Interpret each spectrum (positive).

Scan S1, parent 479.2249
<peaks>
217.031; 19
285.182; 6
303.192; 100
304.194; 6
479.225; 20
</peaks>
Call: Ion C23H36NaO9+, likely [M+Na]+ of C23H36O9; structure open. RT = 38.5 min.
Peak assignments: 217.031 = C6H10NaO7+ | 285.182 = C17H26NaO2+ | 303.192 = C17H28NaO3+ | 479.225 = precursor

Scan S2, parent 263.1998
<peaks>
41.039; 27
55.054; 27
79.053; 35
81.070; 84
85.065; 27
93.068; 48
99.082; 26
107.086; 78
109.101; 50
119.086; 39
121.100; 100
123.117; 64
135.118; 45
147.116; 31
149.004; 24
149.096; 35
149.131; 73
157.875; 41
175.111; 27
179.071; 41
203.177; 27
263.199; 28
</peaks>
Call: Composition C17H27O2+; not identified further. RT = 38.5 min.
Peak assignments: 41.039 = C3H5+ | 55.054 = C4H7+ | 79.053 = C6H7+ | 81.070 = C6H9+ | 85.065 = C5H9O+ | 107.086 = C8H11+ | 109.101 = C8H13+ | 119.086 = C9H11+ | 121.100 = C9H13+ | 123.117 = C9H15+ | 147.116 = C11H15+ | 149.096 = C10H13O+ | 175.111 = C12H15O+ loss of C5H12O | 263.199 = precursor

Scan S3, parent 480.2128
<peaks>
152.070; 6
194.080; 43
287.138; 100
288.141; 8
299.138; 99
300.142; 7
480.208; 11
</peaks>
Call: Ion C26H30N3O6+, likely [M+H]+ of C26H29N3O6; structure open. Likely class: Tetrapyrroles and derivatives. RT = 38.9 min.
Chance of each structure for C26H29N3O6 [M+H]+: 0.19 C=CC1=C(C)C(=Cc2[nH]c(Cc3[nH]c(C=O)c(C)c3CCC(=O)O)c(CCC(=O)O)c2C)NC1=O | 0.18 C=CC1=C(C)C(=O)NC1=Cc1[nH]c(Cc2[nH]c(C=O)c(C)c2CCC(=O)O)c(CCC(=O)O)c1C | 0.63 not listed
Peak assignments: 152.070 = C8H10NO2+ | 194.080 = C10H12NO3+ | 287.138 = C16H19N2O3+ | 299.138 = C17H19N2O3+ | 480.208 = precursor

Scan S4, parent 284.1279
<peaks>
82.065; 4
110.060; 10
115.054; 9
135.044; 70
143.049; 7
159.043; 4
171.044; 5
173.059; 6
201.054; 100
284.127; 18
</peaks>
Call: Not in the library, but it fragments like Piperine (O=C(C=CC=Cc1ccc2c(c1)OCO2)N1CCCCC1) offset by -2.0157 = -H2. Ion C17H18NO3+, neutral C17H17NO3. Probably two fewer hydrogens (one more ring or double bond); the site is not known. Treat the relationship as a lead only. RT = 39.0 min.
Peak assignments: 82.065 = C5H8N+ | 110.060 = C6H8NO+ | 115.054 = C9H7+ | 135.044 = C8H7O2+ | 143.049 = C10H7O+ | 159.043 = C10H7O2+ | 171.044 = C11H7O2+ | 173.059 = C11H9O2+ | 201.054 = C12H9O3+ loss of C5H9N | 284.127 = precursor

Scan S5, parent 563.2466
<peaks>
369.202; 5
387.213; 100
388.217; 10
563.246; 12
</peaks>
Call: Ion C27H40NaO11+, likely [M+Na]+ of C27H40O11; structure open. RT = 39.0 min.
Chance of each structure for C27H40O11 [M+Na]+: 0.14 CC12CCC(OC3OC(C(=O)O)C(O)C(O)C3O)CC1CCC1C2C(=O)CC2(C)C1CCC2(O)C(=O)CO | 0.86 not listed
Peak assignments: 369.202 = C21H30NaO4+ | 387.213 = C21H32NaO5+ | 563.246 = precursor

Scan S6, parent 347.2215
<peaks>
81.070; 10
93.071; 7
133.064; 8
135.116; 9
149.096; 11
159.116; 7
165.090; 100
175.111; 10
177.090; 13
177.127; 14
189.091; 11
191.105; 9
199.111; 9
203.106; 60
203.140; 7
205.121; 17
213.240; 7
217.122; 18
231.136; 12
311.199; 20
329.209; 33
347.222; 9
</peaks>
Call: Composition C21H31O4+; not identified further. RT = 39.0 min.
Peak assignments: 81.070 = C6H9+ | 133.064 = C9H9O+ | 135.116 = C10H15+ | 149.096 = C10H13O+ | 159.116 = C12H15+ | 165.090 = C10H13O2+ | 175.111 = C12H15O+ | 177.090 = C11H13O2+ | 177.127 = C12H17O+ | 189.091 = C12H13O2+ | 199.111 = C14H15O+ | 203.106 = C13H15O2+ | 217.122 = C14H17O2+ | 231.136 = C15H19O2+ | 311.199 = C21H27O2+ loss of 2 H2O | 329.209 = C21H29O3+ loss of H2O | 347.222 = precursor

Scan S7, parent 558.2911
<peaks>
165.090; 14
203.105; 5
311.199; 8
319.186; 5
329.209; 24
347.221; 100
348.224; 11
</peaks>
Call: Ion C27H44NO11+, likely [M+NH4]+ of C27H40O11; structure open. RT = 39.0 min.
Peak assignments: 165.090 = C10H13O2+ | 329.209 = C21H29O3+ | 347.221 = C21H31O4+

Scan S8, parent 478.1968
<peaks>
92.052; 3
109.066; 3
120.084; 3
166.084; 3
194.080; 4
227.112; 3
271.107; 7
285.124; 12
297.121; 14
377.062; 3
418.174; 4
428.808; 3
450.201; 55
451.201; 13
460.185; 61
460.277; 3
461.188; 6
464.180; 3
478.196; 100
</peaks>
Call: Composition C26H28N3O6+; not identified further. Likely class: Tetrapyrroles and derivatives. RT = 39.1 min.
Chance of each structure for C26H27N3O6 [M+H]+: 0.06 C=CC1=C(C)C(=O)N=C1C=c1[nH]c(=Cc2[nH]c(C=O)c(C)c2CCC(=O)O)c(CCC(=O)O)c1C (in silico) | 0.06 C=CC1=C(C)C(C=c2[nH]c(=Cc3[nH]c(C=O)c(C)c3CCC(=O)O)c(CCC(=O)O)c2C)=NC1=O (in silico) | 0.88 not listed
Peak assignments: 194.080 = C10H12NO3+ | 271.107 = C15H15N2O3+ | 285.124 = C16H17N2O3+ | 297.121 = C17H17N2O3+ | 418.174 = C24H24N3O4+ loss of C2H4O2 | 450.201 = C25H28N3O5+ loss of CO | 460.185 = C26H26N3O5+ loss of H2O | 464.180 = C25H26N3O6+ loss of CH2 | 478.196 = precursor

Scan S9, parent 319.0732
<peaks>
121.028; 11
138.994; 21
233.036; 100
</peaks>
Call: Fenofibric acid, CC(C)(Oc1ccc(C(=O)c2ccc(Cl)cc2)cc1)C(=O)O; C17H15ClO4, [M+H]+. No standard was run. Likely class: Benzene and substituted derivatives. RT = 39.1 min.
Chance of each structure for C17H15ClO4 [M+H]+: 0.97 Fenofibric acid, CC(C)(Oc1ccc(C(=O)c2ccc(Cl)cc2)cc1)C(=O)O | 0.03 not listed
Peak assignments: 121.028 = C7H5O2+ | 138.994 = C7H4ClO+ (*C(=O)c1ccc(Cl)cc1) | 233.036 = C13H10ClO2+ (*Oc1ccc(C(=O)c2ccc(Cl)cc2)cc1)

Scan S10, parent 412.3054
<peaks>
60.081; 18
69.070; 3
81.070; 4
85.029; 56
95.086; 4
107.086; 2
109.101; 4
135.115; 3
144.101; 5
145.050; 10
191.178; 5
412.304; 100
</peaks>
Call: Fragments are those of a acylcarnitine. Mass fits CAR 16:2;O, C23H41NO5, as [M+H]+. RT = 39.3 min.
Peak assignments: 60.081 = C3H10N+ | 69.070 = C5H9+ | 81.070 = C6H9+ | 85.029 = C4H5O2+ | 95.086 = C7H11+ | 107.086 = C8H11+ | 109.101 = C8H13+ | 144.101 = C7H14NO2+ | 145.050 = C6H9O4+ | 191.178 = C14H23+ | 412.304 = precursor

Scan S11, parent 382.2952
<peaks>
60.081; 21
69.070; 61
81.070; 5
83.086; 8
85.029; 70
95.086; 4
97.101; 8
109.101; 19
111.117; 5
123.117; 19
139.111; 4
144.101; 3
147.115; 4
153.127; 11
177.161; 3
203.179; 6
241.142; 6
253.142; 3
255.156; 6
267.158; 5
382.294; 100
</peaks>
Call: Level 3: related to CAR 18:2, with -C3H6 (-42.0470 Da). Formula C22H39NO4, [M+H]+. The scaffold is a hypothesis. RT = 39.3 min.
Peak assignments: 60.081 = C3H10N+ | 69.070 = C5H9+ | 81.070 = C6H9+ | 83.086 = C6H11+ | 85.029 = C4H5O2+ | 95.086 = C7H11+ | 97.101 = C7H13+ | 109.101 = C8H13+ | 111.117 = C8H15+ | 123.117 = C9H15+ | 203.179 = C15H23+ | 382.294 = precursor

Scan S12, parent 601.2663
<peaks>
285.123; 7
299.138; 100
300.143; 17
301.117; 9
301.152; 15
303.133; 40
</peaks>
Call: Composition C33H37N4O7+; not identified further. Likely class: Tetrapyrroles and derivatives. RT = 39.3 min.
Peak assignments: 285.123 = C16H17N2O3+ | 299.138 = C17H19N2O3+ | 301.117 = C16H17N2O4+ | 301.152 = C14H23NO6+• | 303.133 = C16H19N2O4+

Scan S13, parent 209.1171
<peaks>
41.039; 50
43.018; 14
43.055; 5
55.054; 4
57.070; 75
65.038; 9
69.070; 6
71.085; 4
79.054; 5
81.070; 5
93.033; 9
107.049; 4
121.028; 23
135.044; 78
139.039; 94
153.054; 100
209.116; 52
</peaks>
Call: Composition C12H17O3+; not identified further. RT = 39.5 min.
Peak assignments: 41.039 = C3H5+ | 43.018 = C2H3O+ | 43.055 = C3H7+ | 55.054 = C4H7+ | 57.070 = C4H9+ | 65.038 = C5H5+ | 69.070 = C5H9+ | 71.085 = C5H11+ | 79.054 = C6H7+ | 81.070 = C6H9+ | 93.033 = C6H5O+ | 107.049 = C7H7O+ | 121.028 = C7H5O2+ loss of C5H12O | 135.044 = C8H7O2+ loss of C4H10O | 139.039 = C7H7O3+ loss of C5H10 | 153.054 = C8H9O3+ loss of C4H8 | 209.116 = precursor

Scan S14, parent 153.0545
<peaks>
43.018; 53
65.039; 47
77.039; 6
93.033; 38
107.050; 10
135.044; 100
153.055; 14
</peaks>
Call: Composition C8H9O3+; not identified further. RT = 39.6 min.
Peak assignments: 43.018 = C2H3O+ | 65.039 = C5H5+ loss of C3H4O3 | 77.039 = C6H5+ loss of C2H4O3 | 93.033 = C6H5O+ loss of C2H4O2 | 107.050 = C7H7O+ loss of CH2O2 | 135.044 = C8H7O2+ loss of H2O | 153.055 = precursor

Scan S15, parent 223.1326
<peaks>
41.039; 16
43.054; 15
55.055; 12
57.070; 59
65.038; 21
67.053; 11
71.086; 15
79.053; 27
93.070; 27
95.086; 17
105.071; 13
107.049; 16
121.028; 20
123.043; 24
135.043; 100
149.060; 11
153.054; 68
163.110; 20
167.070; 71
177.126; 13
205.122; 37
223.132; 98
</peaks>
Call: Composition C13H19O3+; not identified further. RT = 39.7 min.
Peak assignments: 41.039 = C3H5+ | 43.054 = C3H7+ | 55.055 = C4H7+ | 57.070 = C4H9+ | 65.038 = C5H5+ | 71.086 = C5H11+ | 93.070 = C7H9+ | 95.086 = C7H11+ | 107.049 = C7H7O+ | 121.028 = C7H5O2+ | 123.043 = C7H7O2+ | 135.043 = C8H7O2+ loss of C5H12O | 149.060 = C9H9O2+ loss of C4H10O | 153.054 = C8H9O3+ loss of C5H10 | 167.070 = C9H11O3+ loss of C4H8 | 205.122 = C13H17O2+ loss of H2O | 223.132 = precursor

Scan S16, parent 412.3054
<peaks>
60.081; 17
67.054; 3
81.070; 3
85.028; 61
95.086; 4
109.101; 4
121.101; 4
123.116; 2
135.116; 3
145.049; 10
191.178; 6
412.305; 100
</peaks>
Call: Level 3: CAR 16:2;O | C23H41NO5 | [M+H]+. Only the carbons, unsaturation and extra oxygens of the chain are known. RT = 39.8 min.
Peak assignments: 60.081 = C3H10N+ | 67.054 = C5H7+ | 81.070 = C6H9+ | 85.028 = C4H5O2+ | 95.086 = C7H11+ | 109.101 = C8H13+ | 121.101 = C9H13+ | 135.116 = C10H15+ | 145.049 = C6H9O4+ | 191.178 = C14H23+ | 412.305 = precursor

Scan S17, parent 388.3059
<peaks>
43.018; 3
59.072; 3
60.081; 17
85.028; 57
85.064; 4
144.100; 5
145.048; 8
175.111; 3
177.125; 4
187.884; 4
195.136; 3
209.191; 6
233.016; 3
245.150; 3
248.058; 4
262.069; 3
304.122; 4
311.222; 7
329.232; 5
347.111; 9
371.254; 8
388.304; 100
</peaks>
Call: Level 3: CAR 14:0;O | C21H41NO5 | [M+H]+. RT = 39.8 min.
Peak assignments: 43.018 = C2H3O+ | 60.081 = C3H10N+ | 85.028 = C4H5O2+ | 85.064 = C5H9O+ | 175.111 = C12H15O+ | 311.222 = C18H31O4+ loss of C3H11NO | 329.232 = C18H33O5+ loss of C3H9N | 388.304 = precursor

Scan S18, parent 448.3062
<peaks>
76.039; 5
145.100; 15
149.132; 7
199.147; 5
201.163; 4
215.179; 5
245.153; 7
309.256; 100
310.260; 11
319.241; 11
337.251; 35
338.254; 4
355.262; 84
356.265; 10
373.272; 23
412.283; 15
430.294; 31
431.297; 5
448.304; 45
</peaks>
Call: Composition C26H42NO5+; not identified further. Likely class: Steroids and steroid derivatives. RT = 39.9 min.
Peak assignments: 76.039 = C2H6NO2+ | 149.132 = C11H17+ | 199.147 = C15H19+ | 201.163 = C15H21+ | 215.179 = C16H23+ | 245.153 = C16H21O2+ | 309.256 = C23H33+ | 319.241 = C24H31+ | 337.251 = C24H33O+ | 355.262 = C24H35O2+ loss of C2H7NO3 | 373.272 = C24H37O3+ loss of C2H5NO2 | 412.283 = C26H38NO3+ loss of 2 H2O | 430.294 = C26H40NO4+ loss of H2O | 448.304 = precursor

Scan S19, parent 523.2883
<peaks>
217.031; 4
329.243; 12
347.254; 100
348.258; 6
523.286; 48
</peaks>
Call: Ion C26H44NaO9+, likely [M+Na]+ of C26H44O9; structure open. RT = 40.0 min.
Peak assignments: 217.031 = C6H10NaO7+ | 329.243 = C20H34NaO2+ | 347.254 = C20H36NaO3+ | 523.286 = precursor

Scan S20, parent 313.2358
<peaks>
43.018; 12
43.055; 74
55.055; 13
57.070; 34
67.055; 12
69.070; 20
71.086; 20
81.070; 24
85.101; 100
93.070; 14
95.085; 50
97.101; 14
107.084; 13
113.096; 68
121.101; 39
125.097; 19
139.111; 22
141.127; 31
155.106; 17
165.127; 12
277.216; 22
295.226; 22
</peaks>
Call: Composition C18H33O4+; not identified further. RT = 40.1 min.
Peak assignments: 43.018 = C2H3O+ | 43.055 = C3H7+ | 55.055 = C4H7+ | 57.070 = C4H9+ | 67.055 = C5H7+ | 69.070 = C5H9+ | 71.086 = C5H11+ | 81.070 = C6H9+ | 85.101 = C6H13+ | 93.070 = C7H9+ | 95.085 = C7H11+ | 97.101 = C7H13+ | 107.084 = C8H11+ | 113.096 = C7H13O+ | 121.101 = C9H13+ | 125.097 = C8H13O+ | 139.111 = C9H15O+ | 141.127 = C9H17O+ | 155.106 = C9H15O2+ | 165.127 = C11H17O+ | 277.216 = C18H29O2+ loss of 2 H2O | 295.226 = C18H31O3+ loss of H2O

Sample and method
Source: Homo sapiens
Acquired on: 6545 Q-TOF LC/MS
Study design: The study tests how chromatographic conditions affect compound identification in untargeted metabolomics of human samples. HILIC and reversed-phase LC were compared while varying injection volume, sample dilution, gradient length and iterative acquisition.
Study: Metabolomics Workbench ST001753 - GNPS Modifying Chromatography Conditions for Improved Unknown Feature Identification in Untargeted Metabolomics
